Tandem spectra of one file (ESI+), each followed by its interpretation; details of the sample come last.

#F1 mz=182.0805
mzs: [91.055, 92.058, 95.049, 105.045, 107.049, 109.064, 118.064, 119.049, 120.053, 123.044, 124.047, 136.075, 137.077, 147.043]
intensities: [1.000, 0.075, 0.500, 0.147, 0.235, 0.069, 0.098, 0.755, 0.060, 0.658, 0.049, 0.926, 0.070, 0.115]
assignment: ["C7H7+ benzyl/tropylium", null, "C6H7O+ (loss of C3H5NO2)", null, "C7H7O+ hydroxybenzyl", "C7H9O+ (loss of C2H3NO2)", "C8H8N+ (loss of CH2O2 + H2O)", "C8H7O+ (loss of CH5NO2)", null, "C7H7O2+ (loss of C2H5NO)", null, "C8H10NO+ tyrosine immonium", null, "C9H7O2+ (loss of H2O + NH3)"]
Annotation: [M+H]+ of Tyrosine (C9H11NO3); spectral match. NC(Cc1ccc(O)cc1)C(=O)O. Compound class: Carboxylic acids and derivatives. Eluted at 21 s.

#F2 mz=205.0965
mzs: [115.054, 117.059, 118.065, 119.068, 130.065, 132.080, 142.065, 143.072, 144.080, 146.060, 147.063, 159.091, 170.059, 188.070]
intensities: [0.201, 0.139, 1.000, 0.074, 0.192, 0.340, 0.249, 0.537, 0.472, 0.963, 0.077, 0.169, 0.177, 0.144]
assignment: ["C9H7+ (loss of C2H6N2O2)", null, "C8H8N+ (loss of C3H5NO2)", null, "C9H8N+ indolylmethyl (quinolinium)", "C9H10N+ (loss of C2H3NO2)", "C10H8N+ (loss of CH5NO2)", null, "C10H10N+ (loss of CH3NO2)", "C9H8NO+ (loss of C2H5NO)", null, "C10H11N2+ tryptophan immonium", "C11H8NO+ (loss of H2O + NH3)", "C11H10NO2+ (loss of NH3)"]
Annotation: Tryptophan, C11H12N2O2, [M+H]+, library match (level 2). SMILES NC(Cc1c[nH]c2ccccc12)C(=O)O Isomers are not excluded. (Organoheterocyclic compounds / Indoles and derivatives). Eluted at 53 s.

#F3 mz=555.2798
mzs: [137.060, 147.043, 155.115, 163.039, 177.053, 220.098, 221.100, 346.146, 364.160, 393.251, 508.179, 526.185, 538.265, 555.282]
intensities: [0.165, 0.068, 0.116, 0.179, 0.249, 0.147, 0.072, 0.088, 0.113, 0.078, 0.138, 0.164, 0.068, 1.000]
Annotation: Unassigned. Eluted at 206 s.

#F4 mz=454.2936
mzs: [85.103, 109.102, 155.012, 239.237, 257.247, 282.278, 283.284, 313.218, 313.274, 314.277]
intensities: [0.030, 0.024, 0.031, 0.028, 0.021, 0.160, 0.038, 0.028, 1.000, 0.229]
assignment: [null, null, null, null, null, "C18H36NO+ (loss of C3H9O6P)", null, null, "C19H37O3+ (loss of C2H8NO4P)", null]
Annotation: Level 3: LPE 16:0 | C21H44NO7P | [M+H]+. Branching and the place of the chain on the backbone are not determined. Eluted at 419 s.

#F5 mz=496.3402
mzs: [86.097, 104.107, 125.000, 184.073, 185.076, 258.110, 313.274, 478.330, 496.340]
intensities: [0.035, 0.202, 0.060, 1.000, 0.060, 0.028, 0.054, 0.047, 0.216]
assignment: [null, "C5H14NO+", "C2H6O4P+", "C5H15NO4P+", null, null, "C19H37O3+ (loss of C5H14NO4P)", "C24H49NO6P+ (loss of H2O)", "C24H51NO7P+ (precursor)"]
Annotation: Level 3: LPC 16:0 | C24H50NO7P | [M+H]+. Eluted at 421 s.

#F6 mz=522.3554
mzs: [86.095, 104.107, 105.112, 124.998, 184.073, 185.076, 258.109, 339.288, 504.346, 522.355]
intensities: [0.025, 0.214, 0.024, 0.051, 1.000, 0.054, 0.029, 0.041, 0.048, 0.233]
assignment: [null, "C5H14NO+", null, "C2H6O4P+", "C5H15NO4P+", null, null, "C21H39O3+ (loss of C5H14NO4P)", "C26H51NO6P+ (loss of H2O)", "C26H53NO7P+ (precursor)"]
Annotation: LPC 18:1, C26H52NO7P, [M+H]+; lysophosphatidylcholine by its class-specific fragments. Eluted at 431 s.

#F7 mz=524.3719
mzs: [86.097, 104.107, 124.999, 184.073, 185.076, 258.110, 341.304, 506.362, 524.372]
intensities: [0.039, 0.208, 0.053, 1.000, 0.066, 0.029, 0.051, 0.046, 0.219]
assignment: [null, "C5H14NO+", "C2H6O4P+", "C5H15NO4P+", null, null, "C21H41O3+ (loss of C5H14NO4P)", "C26H53NO6P+ (loss of H2O)", "C26H55NO7P+ (precursor)"]
Annotation: [M+H]+ of LPC 18:0, C26H54NO7P (rule-based lipid annotation). The spectrum gives chain length, not branching or attachment site. Eluted at 460 s.

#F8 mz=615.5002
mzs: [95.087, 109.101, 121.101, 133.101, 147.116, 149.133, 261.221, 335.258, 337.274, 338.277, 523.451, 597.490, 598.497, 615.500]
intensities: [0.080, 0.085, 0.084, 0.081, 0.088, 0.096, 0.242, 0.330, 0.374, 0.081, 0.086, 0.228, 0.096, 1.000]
assignment: ["C7H11+", "C8H13+", "C9H13+", "C10H13+", "C11H15+", "C11H17+", "C18H29O+", "C21H35O3+", "C21H37O3+", null, "C36H59O2+ (loss of C3H8O3)", "C39H65O4+ (loss of H2O)", null, "C39H67O5+ (precursor)"]
Annotation: Ion formula probably C39H67O5+. Eluted at 596 s.

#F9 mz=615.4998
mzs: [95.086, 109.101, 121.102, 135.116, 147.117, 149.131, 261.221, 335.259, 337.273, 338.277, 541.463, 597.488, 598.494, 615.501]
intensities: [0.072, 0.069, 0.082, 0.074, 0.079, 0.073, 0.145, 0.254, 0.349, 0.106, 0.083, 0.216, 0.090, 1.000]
assignment: ["C7H11+", "C8H13+", "C9H13+", "C10H15+", "C11H15+", "C11H17+", "C18H29O+", "C21H35O3+", "C21H37O3+", null, "C36H61O3+ (loss of C3H6O2)", "C39H65O4+ (loss of H2O)", null, "C39H67O5+ (precursor)"]
Annotation: Ion formula probably C39H67O5+. Eluted at 629 s.

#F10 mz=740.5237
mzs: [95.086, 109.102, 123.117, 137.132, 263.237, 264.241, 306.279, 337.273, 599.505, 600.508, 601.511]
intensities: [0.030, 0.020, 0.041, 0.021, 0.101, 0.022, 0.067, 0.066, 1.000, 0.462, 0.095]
assignment: [null, null, "C9H15+", null, "C18H31O+", null, "C20H36NO+", "C21H37O3+", "C39H67O4+ (loss of C2H8NO4P)", null, null]
Annotation: Fragments are those of a phosphatidylethanolamine. Mass fits PE 36:4, C41H74NO8P, as [M+H]+. Eluted at 651 s.

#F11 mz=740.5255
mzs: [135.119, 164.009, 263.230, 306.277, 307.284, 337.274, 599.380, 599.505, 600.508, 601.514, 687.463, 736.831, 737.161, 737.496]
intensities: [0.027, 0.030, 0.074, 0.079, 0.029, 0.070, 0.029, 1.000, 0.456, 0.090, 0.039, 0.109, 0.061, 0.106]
assignment: [null, null, null, "C20H36NO+", null, "C21H37O3+", null, "C39H67O4+ (loss of C2H8NO4P)", null, null, null, null, null, null]
Annotation: PE 36:4, C41H74NO8P, [M+H]+; phosphatidylethanolamine by its class-specific fragments. Eluted at 685 s.

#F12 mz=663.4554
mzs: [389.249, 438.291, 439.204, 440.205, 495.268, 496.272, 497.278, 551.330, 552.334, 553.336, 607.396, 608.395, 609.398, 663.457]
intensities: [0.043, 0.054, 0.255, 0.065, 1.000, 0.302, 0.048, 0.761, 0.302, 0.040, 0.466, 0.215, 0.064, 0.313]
assignment: [null, null, "C26H32O4P+", null, "C30H40O4P+ (loss of C12H24)", null, null, "C34H48O4P+ (loss of C8H16)", null, null, "C38H56O4P+ (loss of C4H8)", null, null, "C42H64O4P+ (precursor)"]
Annotation: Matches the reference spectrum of Tris(2,4-di-tert-butylphenyl)phosphate. Formula C42H63O4P, ion [M+H]+, structure O(c1ccc(C(C)(C)C)cc1C(C)(C)C)P(=O)(Oc1ccc(C(C)(C)C)cc1C(C)(C)C)Oc1ccc(C(C)(C)C)cc1C(C)(C)C. Compound class: Organic acids and derivatives / Organic phosphoric acids and derivatives. Eluted at 709 s.

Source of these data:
Source given for the study: food metagenome
Mass spectrometer: maXis
Extract: ethanol
Food type: Eggplant_raw
Setting: food
Method: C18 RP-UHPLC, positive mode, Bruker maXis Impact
Material: eggplant
Study: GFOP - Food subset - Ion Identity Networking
